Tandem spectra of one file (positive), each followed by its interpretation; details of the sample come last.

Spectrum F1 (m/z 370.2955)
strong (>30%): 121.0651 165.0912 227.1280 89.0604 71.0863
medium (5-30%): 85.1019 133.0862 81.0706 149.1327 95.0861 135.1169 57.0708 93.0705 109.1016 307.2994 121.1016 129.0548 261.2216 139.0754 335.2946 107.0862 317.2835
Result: Level 3: C21H36O4 | [M+NH4]+ | MG 18:3 or isomer. The chain is known only by its carbons and double bonds. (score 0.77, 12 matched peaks). RT = 44.3 min.
Peak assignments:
- 57.0708 = C4H9+
- 71.0863 = C5H11+
- 85.1019 = C6H13+
- 93.0705 = C7H9+
- 121.0651 = C8H9O+
- 139.0754 = C8H11O2+
- 165.0912 = C10H13O2+
- 227.1280 = C12H19O4+

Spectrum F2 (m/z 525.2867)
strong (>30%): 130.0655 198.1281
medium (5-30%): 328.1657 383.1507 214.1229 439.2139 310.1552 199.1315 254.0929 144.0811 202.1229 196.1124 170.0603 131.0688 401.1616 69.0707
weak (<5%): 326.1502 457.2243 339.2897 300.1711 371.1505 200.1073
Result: C32H36N4O3, [M+H]+: C12Nc3c(CC=C(C)C)cccc3C1(O)CC1C(=O)NC(Cc3c(C(C)(C)C=C)[nH]c4ccccc34)C(=O)N12 or an isomer (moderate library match). RT = 40.3 min.
Peak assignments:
- 130.0655 = C9H8N+
- 144.0811 = C10H10N+
- 170.0603 = C11H8NO+
- 196.1124 = C14H14N+
- 198.1281 = C14H16N+
- 200.1073 = C13H14NO+
- 202.1229 = C13H16NO+
- 214.1229 = C14H16NO+
- 254.0929 = C14H12N3O2+
- 310.1552 = C18H20N3O2+
- 326.1502 = C18H20N3O3+
- 328.1657 = C18H22N3O3+
- 383.1507 = C23H19N4O2+
- 401.1616 = C23H21N4O3+
- 439.2139 = C27H27N4O2+
- 457.2243 = C27H29N4O3+

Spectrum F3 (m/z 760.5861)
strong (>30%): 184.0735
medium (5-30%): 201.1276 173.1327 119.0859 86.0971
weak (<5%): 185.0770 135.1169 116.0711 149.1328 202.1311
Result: Level 3: PC 34:1 | C42H82NO8P | [M+H]+. RT = 42.5 min.
Peak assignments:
- 86.0971 = C5H12N+
- 119.0859 = C9H11+
- 184.0735 = C5H15NO4P+
- 201.1276 = C14H17O+

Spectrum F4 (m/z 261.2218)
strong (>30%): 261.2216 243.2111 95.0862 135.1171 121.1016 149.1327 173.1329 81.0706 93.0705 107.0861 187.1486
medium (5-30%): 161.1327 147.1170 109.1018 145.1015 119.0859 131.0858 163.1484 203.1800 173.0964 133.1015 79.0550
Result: [M+H-H2O]+ of FA 18:3, C18H30O2; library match, given at the level the spectrum supports. RT = 41.4 min.
Peak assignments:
- 79.0550 = C6H7+
- 81.0706 = C6H9+
- 93.0705 = C7H9+
- 95.0862 = C7H11+
- 107.0861 = C8H11+
- 109.1018 = C8H13+
- 119.0859 = C9H11+
- 121.1016 = C9H13+
- 131.0858 = C10H11+
- 133.1015 = C10H13+
- 145.1015 = C11H13+
- 147.1170 = C11H15+
- 149.1327 = C11H17+
- 161.1327 = C12H17+
- 163.1484 = C12H19+
- 187.1486 = C14H19+
- 203.1800 = C15H23+
- 243.2111 = C18H27+
- 261.2216 = C18H29O+ precursor

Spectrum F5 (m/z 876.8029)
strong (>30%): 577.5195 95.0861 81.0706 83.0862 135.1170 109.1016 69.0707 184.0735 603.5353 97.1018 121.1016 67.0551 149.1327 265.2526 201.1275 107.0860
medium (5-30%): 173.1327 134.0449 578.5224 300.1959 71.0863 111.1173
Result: Level 4: C55H106NO6+. RT = 40.5 min.
Peak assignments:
- 67.0551 = C5H7+
- 69.0707 = C5H9+
- 71.0863 = C5H11+
- 81.0706 = C6H9+
- 83.0862 = C6H11+
- 95.0861 = C7H11+
- 97.1018 = C7H13+
- 107.0860 = C8H11+
- 109.1016 = C8H13+
- 111.1173 = C8H15+
- 121.1016 = C9H13+
- 134.0449 = C4H8NO4+
- 149.1327 = C11H17+
- 184.0735 = C9H12O4+•
- 201.1275 = C14H17O+
- 265.2526 = C18H33O+
- 300.1959 = C19H26NO2+
- 577.5195 = C37H69O4+
- 603.5353 = C39H71O4+

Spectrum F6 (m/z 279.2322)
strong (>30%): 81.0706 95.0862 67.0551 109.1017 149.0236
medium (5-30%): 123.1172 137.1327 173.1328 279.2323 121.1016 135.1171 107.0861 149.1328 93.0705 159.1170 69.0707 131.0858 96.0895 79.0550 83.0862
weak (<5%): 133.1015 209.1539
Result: [M+H]+ of FA 18:3, C18H30O2; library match, given at the level the spectrum supports. RT = 41.4 min.
Peak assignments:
- 67.0551 = C5H7+
- 69.0707 = C5H9+
- 79.0550 = C6H7+
- 81.0706 = C6H9+
- 83.0862 = C6H11+
- 93.0705 = C7H9+
- 95.0862 = C7H11+
- 107.0861 = C8H11+
- 109.1017 = C8H13+
- 121.1016 = C9H13+
- 123.1172 = C9H15+
- 131.0858 = C10H11+
- 133.1015 = C10H13+
- 137.1327 = C10H17+
- 149.1328 = C11H17+
- 209.1539 = C13H21O2+
- 279.2323 = C18H31O2+ precursor

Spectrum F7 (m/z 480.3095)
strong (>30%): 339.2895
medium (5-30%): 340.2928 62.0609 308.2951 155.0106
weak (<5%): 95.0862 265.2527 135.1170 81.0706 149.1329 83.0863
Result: lysophosphatidylethanolamine; LPE 18:1; C23H46NO7P; [M+H]+. RT = 41.2 min.
Peak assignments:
- 62.0609 = C2H8NO+
- 81.0706 = C6H9+
- 95.0862 = C7H11+
- 155.0106 = C3H8O5P+
- 265.2527 = C18H33O+
- 308.2951 = C20H38NO+
- 339.2895 = C21H39O3+

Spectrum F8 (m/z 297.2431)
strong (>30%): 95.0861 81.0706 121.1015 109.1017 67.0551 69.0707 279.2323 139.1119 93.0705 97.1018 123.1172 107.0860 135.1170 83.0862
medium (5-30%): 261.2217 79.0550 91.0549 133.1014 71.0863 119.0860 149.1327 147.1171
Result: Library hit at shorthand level: FA 18:2;O | C18H32O3 | [M+H]+. Only the carbons, unsaturation and extra oxygens of the chain are known. RT = 43.3 min.
Peak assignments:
- 67.0551 = C5H7+
- 69.0707 = C5H9+
- 71.0863 = C5H11+
- 79.0550 = C6H7+
- 81.0706 = C6H9+
- 83.0862 = C6H11+
- 91.0549 = C7H7+
- 93.0705 = C7H9+
- 95.0861 = C7H11+
- 97.1018 = C7H13+
- 107.0860 = C8H11+
- 109.1017 = C8H13+
- 119.0860 = C9H11+
- 121.1015 = C9H13+
- 123.1172 = C9H15+
- 133.1014 = C10H13+
- 139.1119 = C9H15O+
- 147.1171 = C11H15+
- 149.1327 = C11H17+
- 261.2217 = C18H29O+
- 279.2323 = C18H31O2+

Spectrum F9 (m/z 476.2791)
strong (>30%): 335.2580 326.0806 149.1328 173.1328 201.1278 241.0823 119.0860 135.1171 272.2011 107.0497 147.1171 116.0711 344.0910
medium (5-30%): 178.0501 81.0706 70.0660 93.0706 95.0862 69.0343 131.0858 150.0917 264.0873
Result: [M+H]+ of LPE 18:3, C23H42NO7P (rule-based lipid annotation). The chain is known only by its carbons and double bonds. RT = 37.7 min.
Peak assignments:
- 69.0343 = C4H5O+
- 70.0660 = C4H8N+
- 81.0706 = C6H9+
- 93.0706 = C7H9+
- 95.0862 = C7H11+
- 107.0497 = C7H7O+
- 116.0711 = C5H10NO2+
- 119.0860 = C9H11+
- 131.0858 = C10H11+
- 147.1171 = C11H15+
- 149.1328 = C11H17+
- 150.0917 = C9H12NO+
- 178.0501 = C9H8NO3+
- 201.1278 = C14H17O+
- 335.2580 = C21H35O3+

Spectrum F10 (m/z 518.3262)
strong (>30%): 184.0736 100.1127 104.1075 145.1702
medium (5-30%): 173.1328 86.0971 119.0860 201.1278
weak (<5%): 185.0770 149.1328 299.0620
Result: LPC 18:3, C26H48NO7P, [M+H]+; lysophosphatidylcholine by its class-specific fragments. Double-bond position and branching are not determined. RT = 38.2 min.
Peak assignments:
- 86.0971 = C5H12N+
- 100.1127 = C6H14N+
- 104.1075 = C5H14NO+
- 119.0860 = C9H11+
- 149.1328 = C11H17+
- 184.0736 = C5H15NO4P+
- 201.1278 = C14H17O+

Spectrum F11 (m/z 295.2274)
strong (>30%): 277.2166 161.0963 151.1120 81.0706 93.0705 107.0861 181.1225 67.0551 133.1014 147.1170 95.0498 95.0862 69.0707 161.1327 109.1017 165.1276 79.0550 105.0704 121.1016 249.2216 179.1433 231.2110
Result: C18H30O3, seen as [M+H]+: FA 18:3;O. RT = 42.6 min.
Peak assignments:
- 67.0551 = C5H7+
- 69.0707 = C5H9+
- 79.0550 = C6H7+
- 81.0706 = C6H9+
- 93.0705 = C7H9+
- 95.0498 = C6H7O+
- 95.0862 = C7H11+
- 105.0704 = C8H9+
- 107.0861 = C8H11+
- 109.1017 = C8H13+
- 121.1016 = C9H13+
- 133.1014 = C10H13+
- 147.1170 = C11H15+
- 151.1120 = C10H15O+
- 161.1327 = C12H17+
- 165.1276 = C11H17O+
- 179.1433 = C12H19O+
- 231.2110 = C17H27+
- 249.2216 = C17H29O+
- 277.2166 = C18H29O2+

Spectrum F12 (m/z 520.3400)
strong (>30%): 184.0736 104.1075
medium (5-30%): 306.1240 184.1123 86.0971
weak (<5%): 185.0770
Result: [M+H]+ of LPC 18:2, C26H50NO7P (rule-based lipid annotation). RT = 41.2 min.
Peak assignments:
- 86.0971 = C5H12N+
- 104.1075 = C5H14NO+
- 184.0736 = C5H15NO4P+
- 184.1123 = C13H14N+

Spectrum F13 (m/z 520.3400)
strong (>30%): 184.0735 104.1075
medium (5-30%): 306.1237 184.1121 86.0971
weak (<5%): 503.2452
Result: LPC 18:2, C26H50NO7P, [M+H]+; lysophosphatidylcholine by its class-specific fragments. The chain is known only by its carbons and double bonds. RT = 40.9 min.
Peak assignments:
- 86.0971 = C5H12N+
- 104.1075 = C5H14NO+
- 184.0735 = C5H15NO4P+
- 184.1121 = C13H14N+

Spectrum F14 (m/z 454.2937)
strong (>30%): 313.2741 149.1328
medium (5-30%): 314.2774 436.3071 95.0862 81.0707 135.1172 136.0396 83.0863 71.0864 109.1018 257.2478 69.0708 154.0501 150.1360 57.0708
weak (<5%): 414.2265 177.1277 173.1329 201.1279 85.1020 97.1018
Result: LPE 16:0, C21H44NO7P, [M+H]+; lysophosphatidylethanolamine by its class-specific fragments. The spectrum gives chain length, not branching or attachment site. RT = 39.8 min.
Peak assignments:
- 57.0708 = C4H9+
- 69.0708 = C5H9+
- 71.0864 = C5H11+
- 81.0707 = C6H9+
- 83.0863 = C6H11+
- 85.1020 = C6H13+
- 95.0862 = C7H11+
- 97.1018 = C7H13+
- 109.1018 = C8H13+
- 136.0396 = C7H6NO2+
- 149.1328 = C11H17+
- 154.0501 = C7H8NO3+
- 177.1277 = C12H17O+
- 201.1279 = C14H17O+
- 257.2478 = C16H33O2+
- 313.2741 = C19H37O3+

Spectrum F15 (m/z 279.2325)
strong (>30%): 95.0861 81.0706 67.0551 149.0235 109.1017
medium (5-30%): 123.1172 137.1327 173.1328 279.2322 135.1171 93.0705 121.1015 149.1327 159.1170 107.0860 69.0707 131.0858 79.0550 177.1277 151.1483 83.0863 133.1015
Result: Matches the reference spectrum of FA 18:3: C18H30O2, ion [M+H]+. Double-bond position and branching are not determined. RT = 41.7 min.
Peak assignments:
- 67.0551 = C5H7+
- 69.0707 = C5H9+
- 79.0550 = C6H7+
- 81.0706 = C6H9+
- 83.0863 = C6H11+
- 93.0705 = C7H9+
- 95.0861 = C7H11+
- 107.0860 = C8H11+
- 109.1017 = C8H13+
- 121.1015 = C9H13+
- 123.1172 = C9H15+
- 131.0858 = C10H11+
- 133.1015 = C10H13+
- 137.1327 = C10H17+
- 149.1327 = C11H17+
- 151.1483 = C11H19+
- 177.1277 = C12H17O+
- 279.2322 = C18H31O2+ precursor

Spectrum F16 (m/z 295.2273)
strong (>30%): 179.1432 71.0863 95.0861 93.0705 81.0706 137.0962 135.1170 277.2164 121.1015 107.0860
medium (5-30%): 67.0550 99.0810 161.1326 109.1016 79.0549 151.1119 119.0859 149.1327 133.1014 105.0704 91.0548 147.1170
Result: C18H30O3, seen as [M+H]+: FA 18:3;O. RT = 42.3 min.
Peak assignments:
- 67.0550 = C5H7+
- 71.0863 = C5H11+
- 79.0549 = C6H7+
- 81.0706 = C6H9+
- 91.0548 = C7H7+
- 93.0705 = C7H9+
- 95.0861 = C7H11+
- 99.0810 = C6H11O+
- 105.0704 = C8H9+
- 107.0860 = C8H11+
- 109.1016 = C8H13+
- 119.0859 = C9H11+
- 121.1015 = C9H13+
- 133.1014 = C10H13+
- 137.0962 = C9H13O+
- 147.1170 = C11H15+
- 149.1327 = C11H17+
- 151.1119 = C10H15O+
- 161.1326 = C12H17+
- 179.1432 = C12H19O+
- 277.2164 = C18H29O2+

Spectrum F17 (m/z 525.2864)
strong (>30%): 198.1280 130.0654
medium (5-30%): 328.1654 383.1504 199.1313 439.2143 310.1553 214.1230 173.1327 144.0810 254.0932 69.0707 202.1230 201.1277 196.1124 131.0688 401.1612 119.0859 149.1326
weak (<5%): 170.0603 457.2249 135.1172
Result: Level 3: C32H36N4O3 | [M+H]+ | C=CC(C)(C)c1[nH]c2ccccc2c1CC1NC(=O)C2CC3(O)c4cccc(CC=C(C)C)c4NC3N2C1=O or isomer. RT = 39.9 min.
Peak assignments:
- 130.0654 = C9H8N+
- 144.0810 = C10H10N+
- 170.0603 = C11H8NO+
- 196.1124 = C14H14N+
- 198.1280 = C14H16N+
- 202.1230 = C13H16NO+
- 214.1230 = C14H16NO+
- 254.0932 = C14H12N3O2+
- 310.1553 = C18H20N3O2+
- 383.1504 = C23H19N4O2+
- 401.1612 = C23H21N4O3+
- 439.2143 = C27H27N4O2+
- 457.2249 = C27H29N4O3+

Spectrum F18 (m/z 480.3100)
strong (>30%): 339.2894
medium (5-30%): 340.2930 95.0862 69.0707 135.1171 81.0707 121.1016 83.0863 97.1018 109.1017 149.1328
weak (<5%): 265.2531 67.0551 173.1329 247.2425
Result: Lipid: LPE 18:1 (C23H46NO7P, [M+H]+). RT = 40.5 min.
Peak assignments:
- 67.0551 = C5H7+
- 69.0707 = C5H9+
- 81.0707 = C6H9+
- 83.0863 = C6H11+
- 95.0862 = C7H11+
- 97.1018 = C7H13+
- 109.1017 = C8H13+
- 121.1016 = C9H13+
- 149.1328 = C11H17+
- 265.2531 = C18H33O+
- 339.2894 = C21H39O3+

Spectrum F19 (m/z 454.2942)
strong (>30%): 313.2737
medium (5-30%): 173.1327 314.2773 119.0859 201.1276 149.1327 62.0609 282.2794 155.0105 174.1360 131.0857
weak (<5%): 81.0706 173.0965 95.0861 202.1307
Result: LPE 16:0, C21H44NO7P, [M+H]+; lysophosphatidylethanolamine by its class-specific fragments. RT = 40.1 min.
Peak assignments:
- 62.0609 = C2H8NO+
- 81.0706 = C6H9+
- 119.0859 = C9H11+
- 131.0857 = C10H11+
- 149.1327 = C11H17+
- 155.0105 = C3H8O5P+
- 201.1276 = C14H17O+
- 282.2794 = C18H36NO+
- 313.2737 = C19H37O3+

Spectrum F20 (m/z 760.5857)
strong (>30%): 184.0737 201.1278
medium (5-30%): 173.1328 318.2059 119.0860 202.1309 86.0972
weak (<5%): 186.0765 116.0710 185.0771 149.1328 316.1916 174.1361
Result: phosphatidylcholine; PC 34:1; C42H82NO8P; [M+H]+. Sum composition; the individual chains are not resolved. RT = 43.9 min.
Peak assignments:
- 86.0972 = C5H12N+
- 116.0710 = C5H10NO2+
- 119.0860 = C9H11+
- 184.0737 = C5H15NO4P+
- 201.1278 = C14H17O+

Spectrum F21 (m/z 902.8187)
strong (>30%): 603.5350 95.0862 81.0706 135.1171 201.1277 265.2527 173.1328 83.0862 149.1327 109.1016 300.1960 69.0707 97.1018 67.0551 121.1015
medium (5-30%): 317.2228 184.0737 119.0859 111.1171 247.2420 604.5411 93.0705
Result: Level 4: C57H108NO6+. RT = 37.8 min.
Peak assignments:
- 67.0551 = C5H7+
- 69.0707 = C5H9+
- 81.0706 = C6H9+
- 83.0862 = C6H11+
- 93.0705 = C7H9+
- 95.0862 = C7H11+
- 97.1018 = C7H13+
- 109.1016 = C8H13+
- 111.1171 = C8H15+
- 119.0859 = C9H11+
- 121.1015 = C9H13+
- 149.1327 = C11H17+
- 184.0737 = C9H12O4+•
- 201.1277 = C14H17O+
- 247.2420 = C18H31+
- 265.2527 = C18H33O+
- 300.1960 = C19H26NO2+
- 603.5350 = C39H71O4+

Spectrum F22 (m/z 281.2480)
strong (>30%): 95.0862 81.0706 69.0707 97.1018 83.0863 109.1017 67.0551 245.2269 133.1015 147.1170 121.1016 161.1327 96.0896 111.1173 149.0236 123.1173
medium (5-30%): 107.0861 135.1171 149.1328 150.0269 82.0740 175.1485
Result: FA 18:2, C18H32O2, [M+H]+ (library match). Double-bond position and branching are not determined. RT = 42.6 min.
Peak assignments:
- 67.0551 = C5H7+
- 69.0707 = C5H9+
- 81.0706 = C6H9+
- 83.0863 = C6H11+
- 95.0862 = C7H11+
- 97.1018 = C7H13+
- 107.0861 = C8H11+
- 109.1017 = C8H13+
- 111.1173 = C8H15+
- 121.1016 = C9H13+
- 123.1173 = C9H15+
- 133.1015 = C10H13+
- 147.1170 = C11H15+
- 149.1328 = C11H17+
- 245.2269 = C18H29+

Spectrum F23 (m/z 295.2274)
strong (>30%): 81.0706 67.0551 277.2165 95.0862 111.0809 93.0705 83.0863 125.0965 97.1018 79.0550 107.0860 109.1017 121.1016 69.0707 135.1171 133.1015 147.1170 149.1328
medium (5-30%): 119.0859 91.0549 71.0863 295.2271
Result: [M+H]+ of FA 18:3;O, C18H30O3; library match, given at the level the spectrum supports. RT = 41.9 min.
Peak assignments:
- 67.0551 = C5H7+
- 69.0707 = C5H9+
- 71.0863 = C5H11+
- 79.0550 = C6H7+
- 81.0706 = C6H9+
- 83.0863 = C6H11+
- 91.0549 = C7H7+
- 93.0705 = C7H9+
- 95.0862 = C7H11+
- 97.1018 = C7H13+
- 107.0860 = C8H11+
- 109.1017 = C8H13+
- 111.0809 = C7H11O+
- 119.0859 = C9H11+
- 121.1016 = C9H13+
- 125.0965 = C8H13O+
- 133.1015 = C10H13+
- 147.1170 = C11H15+
- 149.1328 = C11H17+
- 277.2165 = C18H29O2+
- 295.2271 = C18H31O3+ precursor

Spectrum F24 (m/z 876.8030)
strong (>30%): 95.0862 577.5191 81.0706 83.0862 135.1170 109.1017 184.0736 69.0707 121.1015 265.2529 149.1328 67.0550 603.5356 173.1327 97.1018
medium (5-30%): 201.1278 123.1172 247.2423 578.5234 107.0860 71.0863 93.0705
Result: Level 3: TG 52:2 | C55H102O6 | [M+NH4]+. Only the total of carbons and double bonds is known. RT = 39.9 min.
Peak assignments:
- 67.0550 = C5H7+
- 69.0707 = C5H9+
- 71.0863 = C5H11+
- 81.0706 = C6H9+
- 83.0862 = C6H11+
- 93.0705 = C7H9+
- 95.0862 = C7H11+
- 97.1018 = C7H13+
- 107.0860 = C8H11+
- 109.1017 = C8H13+
- 121.1015 = C9H13+
- 123.1172 = C9H15+
- 149.1328 = C11H17+
- 201.1278 = C14H17O+
- 247.2423 = C18H31+
- 265.2529 = C18H33O+
- 577.5191 = C37H69O4+
- 603.5356 = C39H71O4+

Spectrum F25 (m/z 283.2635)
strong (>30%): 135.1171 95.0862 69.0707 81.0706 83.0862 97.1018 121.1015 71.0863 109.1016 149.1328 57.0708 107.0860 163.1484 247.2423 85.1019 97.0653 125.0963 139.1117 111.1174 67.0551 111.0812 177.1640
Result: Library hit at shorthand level: FA 18:1 | C18H34O2 | [M+H]+. The chain is known only by its carbons and double bonds. RT = 44.1 min.
Peak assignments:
- 57.0708 = C4H9+
- 67.0551 = C5H7+
- 69.0707 = C5H9+
- 71.0863 = C5H11+
- 81.0706 = C6H9+
- 83.0862 = C6H11+
- 85.1019 = C6H13+
- 95.0862 = C7H11+
- 97.0653 = C6H9O+
- 97.1018 = C7H13+
- 107.0860 = C8H11+
- 109.1016 = C8H13+
- 111.0812 = C7H11O+
- 111.1174 = C8H15+
- 121.1015 = C9H13+
- 125.0963 = C8H13O+
- 139.1117 = C9H15O+
- 149.1328 = C11H17+
- 247.2423 = C18H31+

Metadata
Species: Aspergillus aculeatus
Instrument: Q Exactive
Dataset: FAC-MS A terreus
Keywords: FAC-MS
Accession: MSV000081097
